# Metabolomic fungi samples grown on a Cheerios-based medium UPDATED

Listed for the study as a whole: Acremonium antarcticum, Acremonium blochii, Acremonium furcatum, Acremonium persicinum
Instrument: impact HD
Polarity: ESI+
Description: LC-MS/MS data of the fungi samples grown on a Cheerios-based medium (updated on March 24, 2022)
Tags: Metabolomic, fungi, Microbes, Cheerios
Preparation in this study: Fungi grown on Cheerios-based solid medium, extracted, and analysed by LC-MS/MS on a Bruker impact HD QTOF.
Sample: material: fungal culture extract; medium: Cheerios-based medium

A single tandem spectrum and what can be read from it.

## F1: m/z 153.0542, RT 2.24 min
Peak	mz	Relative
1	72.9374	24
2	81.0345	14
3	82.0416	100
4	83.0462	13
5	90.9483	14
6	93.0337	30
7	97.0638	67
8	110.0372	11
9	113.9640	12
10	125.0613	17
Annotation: Peaks explained: 97.0638 C6H9O+, 93.0337 C6H5O+. The ion is C8H9O3+.
Possible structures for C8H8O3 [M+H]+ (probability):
- 0.07 5-methoxy-3-methylcyclohexa-3,5-diene-1,2-dione, COC1=CC(=O)C(=O)C(C)=C1
- 0.03 4-Methoxytoluchinon, COC1=CC=C(C)C(=O)C1=O
- 0.90 none of these
